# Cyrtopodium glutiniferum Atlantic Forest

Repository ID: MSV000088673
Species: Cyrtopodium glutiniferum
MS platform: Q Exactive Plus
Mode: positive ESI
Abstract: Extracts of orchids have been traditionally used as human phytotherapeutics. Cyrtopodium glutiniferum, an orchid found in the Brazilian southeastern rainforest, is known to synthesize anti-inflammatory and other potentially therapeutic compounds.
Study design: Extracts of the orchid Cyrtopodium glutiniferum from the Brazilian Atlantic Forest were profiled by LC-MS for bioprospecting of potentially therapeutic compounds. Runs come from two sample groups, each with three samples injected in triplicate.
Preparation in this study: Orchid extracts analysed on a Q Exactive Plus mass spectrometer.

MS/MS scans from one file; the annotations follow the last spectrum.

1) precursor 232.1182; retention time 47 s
Dominant (> 50 %): 232.1185 [precursor] | Major (15–50 %): 86.0608 [C4H8NO+]	87.0448 [C4H7O2+]	124.0957	128.0711 [C6H10NO2+]	168.1024 [C9H14NO2+ loss of CH2O2 + H2O]	196.0975 [C10H14NO3+ loss of 2 H2O]	214.1077 [C10H16NO4+ loss of H2O]	214.1270 | Minor (4–15 %): 69.0343 [C4H5O+]	70.0660 [C4H8N+]	84.0451 [C4H6NO+]	84.0814 [C5H10N+]	86.0971 [C5H12N+]	88.0765 [C4H10NO+]	97.0290 [C5H5O2+]	100.0764 [C5H10NO+]	104.0713 [C4H10NO2+]	110.0606 [C6H8NO+]	111.0448 [C6H7O2+]	123.0921	126.0918 [C7H12NO+]	127.0507	140.0710 [C7H10NO2+ loss of C3H8O3]	146.0818 [C6H12NO3+ loss of C4H6O2]	150.0915 [C9H12NO+ loss of CH6O4]	169.1062	214.1446
2) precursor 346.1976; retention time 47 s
Dominant (> 50 %): 130.0868 [C6H12NO2+] | Major (15–50 %): 70.0659 [C4H8N+]	84.0815 [C5H10N+]	107.0496 [C7H7O+]	112.0761 [C6H10NO+]	123.0445 [C7H7O2+]	217.1175	328.1423 | Minor (4–15 %): 72.0816 [C4H10N+]	81.0342 [C5H5O+]	84.0450 [C4H6NO+]	86.0608 [C4H8NO+]	86.0970 [C5H12N+]	87.0445 [C4H7O2+]	98.0604 [C5H8NO+]	136.0760 [C8H10NO+]	142.0861 [C7H12NO2+]	154.0863 [C8H12NO2+]	166.0867 [C9H12NO2+]	168.1016	184.0969 [C9H14NO3+]	204.0867 [C8H14NO5+]	229.1556 [C11H21N2O3+]	329.1356	329.1711 | Trace (≤ 4 %): 85.0289	100.0759	206.1031
3) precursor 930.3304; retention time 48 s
Dominant (> 50 %): 85.0291 [C4H5O2+]	109.0289 [C6H5O2+]	127.0394 [C6H7O3+]	187.0605 [C8H11O5+]	205.0711 [C8H13O6+]	247.0816 [C10H15O7+] | Major (15–50 %): 69.0343 [C4H5O+]	81.0342 [C5H5O+]	97.0290 [C5H5O2+]	145.0497 [C6H9O4+]	163.0603 [C6H11O5+]	349.1136 [C14H21O10+] | Minor (4–15 %): 99.0446 [C5H7O2+]	110.0323	139.0394 [C7H7O3+]	169.0502 [C8H9O4+]	188.0642	206.0741	248.0854	325.1130	331.1029	350.1178	367.1240	391.1240	409.1344	553.1767 | Trace (≤ 4 %): 91.0395	511.1649
4) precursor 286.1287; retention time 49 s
Dominant (> 50 %): 107.0497 [C7H7O+]	162.0763 [C6H12NO4+] | Major (15–50 %): 268.1185 [C13H18NO5+ loss of H2O] | Minor (4–15 %): 97.0290 [C5H5O2+]	108.0530	144.0658 [C6H10NO3+]	163.0800	180.0870 [C6H14NO5+]	269.1215	286.1287 [precursor] | Trace (≤ 4 %): 69.0343	84.0450	96.0450	98.0607	115.0395	126.0553	127.0394	145.0499	145.0693
5) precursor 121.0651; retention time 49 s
Dominant (> 50 %): 121.0652 [precursor] | Major (15–50 %): 91.0548 [C7H7+ loss of CH2O]	93.0705 [C7H9+ loss of CO]	103.0548 [C8H7+ loss of H2O] | Minor (4–15 %): 53.0395 [C4H5+ loss of C4H4O]	94.0738	95.0499 [C6H7O+ loss of C2H2]	104.0582 | Trace (≤ 4 %): 55.0186	65.0393	77.0392	81.0339	92.0582	94.0658	105.0450	112.0398
6) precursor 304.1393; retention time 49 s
Dominant (> 50 %): 107.0497 [C7H7O+]	304.1394 [precursor] | Minor (4–15 %): 71.0500 [C4H7O+]	108.0530	142.0868	258.1344 [C12H20NO5+ loss of CH2O2]	286.1299 [C13H20NO6+ loss of H2O] | Trace (≤ 4 %): 70.0657	84.0814	85.0288	97.0289	98.0604	99.0445	110.0603	114.0552	116.0710	124.0759	126.0916	137.0596	138.0553	140.0705	145.0349	149.0662	152.0705	188.0920	199.0818	217.0932	258.0978
7) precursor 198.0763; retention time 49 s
Dominant (> 50 %): 134.0604 [C8H8NO+ loss of CH2O2 + H2O]	162.0552 [C9H8NO2+ loss of 2 H2O]	180.0659 [C9H10NO3+ loss of H2O] | Major (15–50 %): 163.0587	198.0764 [precursor] | Minor (4–15 %): 106.0656 [C7H8N+ loss of C2H4O4]	135.0639	181.0696 | Trace (≤ 4 %): 70.0659	74.0972	79.0550	84.0815	85.0291	95.0610	124.0763	152.0710	153.1025	163.0862	181.0950	193.0018
8) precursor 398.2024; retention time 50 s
Dominant (> 50 %): 218.1392 [C10H20NO4+]	380.1924 [C16H30NO9+ loss of H2O] | Major (15–50 %): 85.0291 [C4H5O2+]	86.0971 [C5H12N+]	200.1286 [C10H18NO3+]	398.2032 [precursor] | Minor (4–15 %): 69.0343 [C4H5O+]	81.0342 [C5H5O+]	97.0291 [C5H5O2+]	110.0718	127.0394 [C6H7O3+]	219.1425	381.1972 | Trace (≤ 4 %): 57.0706	70.0657	84.0813	87.0448	99.0443	107.0496	109.0288	116.1073	145.0498	152.1075	182.1183	201.1313	217.0611	218.0647	236.1494
9) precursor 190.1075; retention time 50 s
Dominant (> 50 %): 84.0815 [C5H10N+]	85.0655 [C5H9O+]	102.0919 [C5H12NO+ loss of C3H4O3]	144.1022 [C7H14NO2+ loss of CH2O2] | Major (15–50 %): 144.1386	148.0971 [C6H14NO3+ loss of C2H2O]	190.1083 [precursor] | Minor (4–15 %): 58.0660 [C3H8N+]	60.0453 [C2H6NO+]	67.0551 [C5H7+]	70.0659 [C4H8N+]	84.0451 [C4H6NO+]	86.0608 [C4H8NO+]	90.0556 [C3H8NO2+]	98.0607 [C5H8NO+ loss of C3H8O3]	101.0239 [C4H5O3+ loss of C4H11NO]	103.0952	112.0762 [C6H10NO+ loss of C2H6O3]	116.0712 [C5H10NO2+ loss of C3H6O2]	126.0554 [C6H8NO2+ loss of C2H8O2]	126.0917 [C7H12NO+ loss of CH2O2 + H2O]	126.1282	128.0711 [C6H10NO2+ loss of C2H6O2]	130.0867 [C6H12NO2+ loss of C2H4O2]	145.1057	154.0865 [C8H12NO2+ loss of 2 H2O]	172.0974 [C8H14NO3+ loss of H2O]	172.1335
10) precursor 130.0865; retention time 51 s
Dominant (> 50 %): 84.0815 [C5H10N+ loss of CH2O2] | Major (15–50 %): 130.0867 [precursor] | Minor (4–15 %): 70.0659 [C4H8N+ loss of C2H4O2]	85.0848 | Trace (≤ 4 %): 56.0503	71.0500	84.0451	85.0657	112.0877
11) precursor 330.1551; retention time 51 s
Dominant (> 50 %): 107.0497 [C7H7O+] | Major (15–50 %): 86.0607 [C4H8NO+]	188.0922 [C8H14NO4+]	206.1029 [C8H16NO5+]	312.1447	330.1547 [precursor] | Minor (4–15 %): 97.0291 [C5H5O2+]	98.9848	108.0530	126.0553 [C6H8NO2+]	128.0710 [C6H10NO2+]	158.0816 [C7H12NO3+]	173.0450 [C7H9O5+]	224.1132 [C8H18NO6+]	294.1334	313.1479 | Trace (≤ 4 %): 62.0609	69.0344	74.0608	81.0343	85.0290	98.0609	127.0395	140.0708	142.0863	167.0706	170.0813	207.1066
12) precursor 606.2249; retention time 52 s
Dominant (> 50 %): 187.0605 [C8H11O5+]	205.0711 [C8H13O6+] | Major (15–50 %): 69.0343 [C4H5O+]	85.0291 [C4H5O2+]	97.0291 [C5H5O2+]	109.0289 [C6H5O2+]	127.0394 [C6H7O3+] | Minor (4–15 %): 81.0342 [C5H5O+]	99.0447 [C5H7O2+]	145.0499 [C6H9O4+]	188.0640	206.0747	391.1242 | Trace (≤ 4 %): 61.0293	71.0499	73.0291	83.0135	86.0324	98.0323	110.0323	128.0428	139.0394	163.0602	169.0498	331.1031	349.1135	367.1234	392.1274
13) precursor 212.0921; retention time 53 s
Dominant (> 50 %): 97.0290 [C5H5O2+]	98.0607 [C5H8NO+]	194.0815 [C10H12NO3+ loss of H2O]	212.0920 [precursor] | Major (15–50 %): 69.0343 [C4H5O+]	70.0659 [C4H8N+]	86.0607 [C4H8NO+]	166.0866 [C9H12NO2+ loss of CH2O2] | Minor (4–15 %): 81.0341 [C5H5O+]	84.0814 [C5H10N+]	87.0447 [C4H7O2+]	98.0326	99.0638	108.0448 [C6H6NO+]	109.0289 [C6H5O2+]	110.0607 [C6H8NO+]	124.0759 [C7H10NO+ loss of C3H4O3]	126.0556 [C6H8NO2+ loss of C4H6O2]	148.0757 [C9H10NO+ loss of CH2O2 + H2O]	152.0708 [C8H10NO2+ loss of C2H4O2]	167.1182	168.0657 [C8H10NO3+ loss of C2H4O]	176.0708 [C10H10NO2+ loss of 2 H2O]	182.0815 [C9H12NO3+ loss of CH2O]	195.0859 | Trace (≤ 4 %): 127.0392	138.0551	138.0913
14) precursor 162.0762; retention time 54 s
Dominant (> 50 %): 85.0291 [C4H5O2+ loss of C2H7NO2] | Major (15–50 %): 61.0293 [C2H5O2+]	69.0343 [C4H5O+ loss of C2H7NO3]	97.0291 [C5H5O2+ loss of CH7NO2] | Minor (4–15 %): 57.0344 [C3H5O+]	73.0292 [C3H5O2+ loss of C3H7NO2]	81.0342 [C5H5O+ loss of CH7NO3]	91.0396 [C3H7O3+ loss of C3H5NO]	99.0447 [C5H7O2+ loss of CH5NO2]	109.0289 [C6H5O2+ loss of 2 H2O + NH3]	127.0395 [C6H7O3+ loss of H2O + NH3] | Trace (≤ 4 %): 55.0188	60.0453	71.0499	84.0451	85.0653	87.0448	101.0240	102.0919	103.0396	107.0612	115.0396	117.0702	135.0554	144.0661	145.0504	145.0653	162.0761 [precursor]
15) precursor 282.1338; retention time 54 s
Dominant (> 50 %): 121.0652 [C8H9O+]	282.1341 [precursor] | Minor (4–15 %): 93.0705 [C7H9+]	122.0685	162.0764 [C6H12NO4+] | Trace (≤ 4 %): 85.0290	91.0548	97.0290	103.0547	127.0394	136.0620	137.0599	144.0658	150.0779	150.0916	264.1232
16) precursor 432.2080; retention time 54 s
Dominant (> 50 %): 85.0291 [C4H5O2+]	154.0866 [C8H12NO2+]	163.0604 [C6H11O5+] | Major (15–50 %): 97.0291 [C5H5O2+]	127.0394 [C6H7O3+]	139.0504	145.0499 [C6H9O4+]	171.1132	172.0971 [C8H14NO3+]	253.1288 [C10H21O7+]	325.1133 | Minor (4–15 %): 57.0344 [C3H5O+]	61.0293 [C2H5O2+]	69.0343 [C4H5O+]	73.0292 [C3H5O2+]	73.0655 [C4H9O+]	81.0342 [C5H5O+]	87.0447 [C4H7O2+]	91.0396 [C3H7O3+]	109.0289 [C6H5O2+]	115.0396 [C5H7O3+]	121.0651 [C8H9O+]	133.0499 [C5H9O4+]	140.0347	153.1025	164.0638	262.1765	263.1611
17) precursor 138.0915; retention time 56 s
Dominant (> 50 %): 121.0653 [C8H9O+ loss of NH3] | Major (15–50 %): 122.0686 | Minor (4–15 %): 93.0705 [C7H9+ loss of CH3NO]	103.0550 [C8H7+ loss of H2O + NH3] | Trace (≤ 4 %): 91.0547	94.0656	96.0449	97.0292	110.0606	121.0403	138.0914 [precursor]
18) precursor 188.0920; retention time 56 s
Dominant (> 50 %): 84.0451 [C4H6NO+]	170.0816 [C8H12NO3+ loss of H2O] | Major (15–50 %): 86.0972 [C5H12N+]	96.0815 [C6H10N+ loss of C2H4O4]	124.0762 [C7H10NO+ loss of CH2O2 + H2O]	142.0866 [C7H12NO2+ loss of CH2O2]	142.1230	188.0920 [precursor] | Minor (4–15 %): 70.0660 [C4H8N+]	72.0817 [C4H10N+]	84.0816 [C5H10N+]	85.0291 [C4H5O2+]	85.0485	86.0608 [C4H8NO+]	98.0607 [C5H8NO+ loss of C3H6O3]	100.0764 [C5H10NO+ loss of C3H4O3]	101.0602 [C5H9O2+ loss of C3H5NO2]	112.0760 [C6H10NO+ loss of C2H4O3]	116.0712 [C5H10NO2+ loss of C3H4O2]	126.0915 [C7H12NO+ loss of CH2O3]	128.0710 [C6H10NO2+ loss of C2H4O2]	130.0868 [C6H12NO2+ loss of C2H2O2]	142.0503 [C6H8NO3+ loss of C2H6O]	171.0854 | Trace (≤ 4 %): 69.0342	87.0446	114.0553	124.1124
19) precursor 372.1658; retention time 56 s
Dominant (> 50 %): 107.0497 [C7H7O+]	248.1134 [C10H18NO6+]	372.1660 [precursor] | Major (15–50 %): 98.0607 [C5H8NO+]	230.1028 [C10H16NO5+]	266.1240 [C10H20NO7+] | Minor (4–15 %): 70.0659 [C4H8N+]	86.0607 [C4H8NO+]	87.0447 [C4H7O2+]	97.0290 [C5H5O2+]	104.0712 [C4H10NO2+]	108.0530	116.0711 [C5H10NO2+]	128.0709 [C6H10NO2+]	182.0816 [C9H12NO3+]	194.0816 [C10H12NO3+]	212.0925 [C10H14NO4+]	249.1168	267.1279	354.1558 [C17H24NO7+ loss of H2O]	355.1583 | Trace (≤ 4 %): 69.0343	85.0291	109.0287	127.0396	164.0714	231.1062	354.1177
20) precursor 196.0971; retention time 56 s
Dominant (> 50 %): 80.0502 [C5H6N+]	124.0397 [C6H6NO2+ loss of C4H8O]	180.0659 [C9H10NO3+ loss of CH4]	196.0971 [precursor] | Major (15–50 %): 87.0447 [C4H7O2+]	97.0291 [C5H5O2+ loss of C5H9NO]	107.0496 [C7H7O+ loss of C3H7NO2]	118.0657 [C8H8N+ loss of C2H6O3]	121.0652 [C8H9O+ loss of C2H5NO2]	123.0557	134.0603 [C8H8NO+ loss of C2H6O2]	136.0761 [C8H10NO+ loss of C2H4O2]	154.0867 [C8H12NO2+ loss of C2H2O]	167.0705 [C9H11O3+ loss of CH3N] | Minor (4–15 %): 90.0920	94.0657 [C6H8N+]	106.0656 [C7H8N+ loss of C3H6O3]	108.0447 [C6H6NO+ loss of C4H8O2]	108.0813 [C7H10N+ loss of C3H4O3]	110.0605 [C6H8NO+ loss of C4H6O2]	111.0558	120.0449 [C7H6NO+ loss of C3H8O2]	122.0603 [C7H8NO+ loss of C3H6O2]	124.0758 [C7H10NO+ loss of C3H4O2]	137.0599 [C8H9O2+ loss of C2H5NO]	162.0552 [C9H8NO2+ loss of CH6O]	178.0858	179.0819
21) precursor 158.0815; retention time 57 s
Dominant (> 50 %): 84.0815 [C5H10N+ loss of C2H2O3] | Major (15–50 %): 70.0659 [C4H8N+ loss of C3H4O3]	98.0607 [C5H8NO+ loss of C2H4O2]	116.0711 [C5H10NO2+ loss of C2H2O] | Minor (4–15 %): 85.0848	98.0971	99.0560	112.0762 [C6H10NO+ loss of CH2O2]	158.0814 [precursor] | Trace (≤ 4 %): 56.0504	71.0500	72.0453	72.0816	81.0343	84.0451	85.0291	86.0608	99.0453	99.0637	100.0763	112.0874	112.1126	113.0714	114.0555	114.0920	117.0747	130.0655	140.0709
22) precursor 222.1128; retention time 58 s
Dominant (> 50 %): 107.0498 [C7H7O+]	108.0451 [C6H6NO+]	116.0712 [C5H10NO2+] | Major (15–50 %): 70.0660 [C4H8N+]	178.0503 [C9H8NO3+ loss of C3H8]	206.0453 | Minor (4–15 %): 80.0502 [C5H6N+]	108.0529	117.0746	160.0400 [C9H6NO2+ loss of C3H10O]	205.0979	222.1121 [precursor] | Trace (≤ 4 %): 99.0083	100.0764	122.0609	134.0607	136.0397	150.0559	151.0997	176.0727	178.0865	179.0950	195.0774	206.1175

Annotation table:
1 (232.1182): Likely formula C10H17NO5 ([M+H]+, ion C10H18NO5+). (p = 0.84)
2 (346.1976): The ion is C15H28N3O6+.
3 (930.3304): Likely formula C34H56O28 ([M+NH4]+, ion C34H60NO28+). (p = 0.93)
4 (286.1287): Likely formula C13H19NO6 ([M+H]+, ion C13H20NO6+). Likely class: Phenols.
5 (121.0651): The ion is C8H9O+. (p = 1.00)
6 (304.1393): Likely formula C13H18O7 ([M+NH4]+, ion C13H22NO7+).
Ranked candidates for C13H18O7 [M+NH4]+: Salicin, OCc1ccccc1OC1OC(CO)C(O)C(O)C1O 25%; 2-hydroxybenzyl beta-d-glucopyranoside, OCC1OC(OCc2ccccc2O)C(O)C(O)C1O 3%; OCc1ccccc1OC1C(CO)OC(O)C(O)C1O 3%; none of these 69%
7 (198.0763): Likely formula C9H11NO4 ([M+H]+, ion C9H12NO4+).
8 (398.2024): The ion is C16H32NO10+.
9 (190.1075): The ion is C8H16NO4+. (p = 1.00)
10 (130.0865): The ion is C6H12NO2+.
11 (330.1551): Likely formula C15H23NO7 ([M+H]+, ion C15H24NO7+). (p = 0.98)
12 (606.2249): Likely formula C22H36O18 ([M+NH4]+, ion C22H40NO18+). (p = 0.99)
13 (212.0921): The ion is C10H14NO4+.
14 (162.0762): The ion is C6H12NO4+.
15 (282.1338): The ion is C14H20NO5+. (p = 1.00)
16 (432.2080): The ion is C16H34NO12+.
17 (138.0915): The ion is C8H12NO+. (p = 1.00)
18 (188.0920): The ion is C8H14NO4+.
19 (372.1658): The ion is C17H26NO8+.
20 (196.0971): The ion is C10H14NO3+.
21 (158.0815): The ion is C7H12NO3+. (p = 0.99)
22 (222.1128): Likely formula C12H15NO3 ([M+H]+, ion C12H16NO3+). (p = 0.90)
